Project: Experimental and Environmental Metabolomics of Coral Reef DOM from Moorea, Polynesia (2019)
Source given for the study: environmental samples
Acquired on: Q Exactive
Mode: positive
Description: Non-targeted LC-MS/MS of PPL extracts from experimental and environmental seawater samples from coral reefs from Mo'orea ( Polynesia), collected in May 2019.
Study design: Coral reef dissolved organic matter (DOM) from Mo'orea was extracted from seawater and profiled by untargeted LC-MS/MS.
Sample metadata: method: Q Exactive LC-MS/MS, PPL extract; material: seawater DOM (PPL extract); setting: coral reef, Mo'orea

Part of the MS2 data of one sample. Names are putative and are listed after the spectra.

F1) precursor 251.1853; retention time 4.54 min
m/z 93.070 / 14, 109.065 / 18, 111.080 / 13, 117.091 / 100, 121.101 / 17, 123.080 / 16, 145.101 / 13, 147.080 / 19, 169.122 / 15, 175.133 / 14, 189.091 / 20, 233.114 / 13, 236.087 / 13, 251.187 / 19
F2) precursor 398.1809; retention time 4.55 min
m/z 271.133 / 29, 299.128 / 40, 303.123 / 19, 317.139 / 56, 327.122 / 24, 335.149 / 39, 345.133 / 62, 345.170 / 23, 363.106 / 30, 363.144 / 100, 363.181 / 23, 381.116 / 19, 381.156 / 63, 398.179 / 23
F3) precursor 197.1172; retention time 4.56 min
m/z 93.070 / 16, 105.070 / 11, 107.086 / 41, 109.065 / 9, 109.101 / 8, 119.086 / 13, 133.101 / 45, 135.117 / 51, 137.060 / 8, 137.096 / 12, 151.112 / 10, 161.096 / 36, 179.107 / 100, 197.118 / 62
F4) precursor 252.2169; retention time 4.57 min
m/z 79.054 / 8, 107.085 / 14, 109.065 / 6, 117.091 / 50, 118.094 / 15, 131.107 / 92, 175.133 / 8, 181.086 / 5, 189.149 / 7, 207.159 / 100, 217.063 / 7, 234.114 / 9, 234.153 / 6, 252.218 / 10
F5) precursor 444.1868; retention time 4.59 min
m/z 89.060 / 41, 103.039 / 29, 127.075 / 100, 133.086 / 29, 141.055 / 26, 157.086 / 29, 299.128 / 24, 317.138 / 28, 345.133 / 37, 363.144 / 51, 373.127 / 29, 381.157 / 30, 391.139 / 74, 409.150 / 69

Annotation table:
F1 (251.1853): Ion C12H27O5+, likely [M+H]+ of C12H26O5; structure open. Class: Organooxygen compounds.
Peaks: m/z 251.187 C12H27O5+ (precursor) | m/z 175.133 C9H19O3+ | m/z 169.122 C10H17O2+ | m/z 123.080 C8H11O+ | m/z 121.101 C9H13+ | m/z 117.091 C6H13O2+ | m/z 111.080 C7H11O+ | m/z 109.065 C7H9O+ | m/z 93.070 C7H9+
F2 (398.1809): Composition C19H28NO8+; not identified further.
Peaks: m/z 398.179 C19H28NO8+ (precursor) | m/z 381.156 C19H25O8+ | m/z 363.144 C19H23O7+ | m/z 345.133 C19H21O6+ | m/z 335.149 C18H23O6+ | m/z 327.122 C19H19O5+ | m/z 317.139 C18H21O5+ | m/z 303.123 C17H19O5+ | m/z 299.128 C18H19O4+ | m/z 271.133 C17H19O3+
F3 (197.1172): Neutral formula C11H16O3 ([M+H]+); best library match Loliolide, SMILES CC1(C)CC(O)CC2(C)OC(=O)C=C12.
Peaks: m/z 197.118 C11H17O3+ (precursor) | m/z 179.107 C11H15O2+ | m/z 161.096 C11H13O+ | m/z 151.112 C10H15O+ | m/z 137.096 C9H13O+ | m/z 137.060 C8H9O2+ | m/z 135.117 C10H15+ | m/z 133.101 C10H13+ | m/z 119.086 C9H11+ | m/z 109.101 C8H13+ | m/z 109.065 C7H9O+ | m/z 107.086 C8H11+ | m/z 105.070 C8H9+ | m/z 93.070 C7H9+
F4 (252.2169): Ion C12H30NO4+, likely [M+NH4]+ of C12H26O4; structure open. Class: Organooxygen compounds.
Peaks: m/z 252.218 C12H30NO4+ (precursor) | m/z 207.159 C10H23O4+ | m/z 189.149 C10H21O3+ | m/z 175.133 C9H19O3+ | m/z 131.107 C7H15O2+ | m/z 117.091 C6H13O2+ | m/z 109.065 C7H9O+ | m/z 107.085 C8H11+ | m/z 79.054 C6H7+
F5 (444.1868): Ion C20H30NO10+, likely [M+NH4]+ of C20H26O10; structure open.
Peaks: m/z 409.150 C20H25O9+ | m/z 391.139 C20H23O8+ | m/z 363.144 C19H23O7+ | m/z 345.133 C19H21O6+ | m/z 317.138 C18H21O5+ | m/z 299.128 C18H19O4+ | m/z 157.086 C8H13O3+ | m/z 141.055 C7H9O3+ | m/z 133.086 C6H13O3+ | m/z 127.075 C7H11O2+ | m/z 103.039 C4H7O3+ | m/z 89.060 C4H9O2+
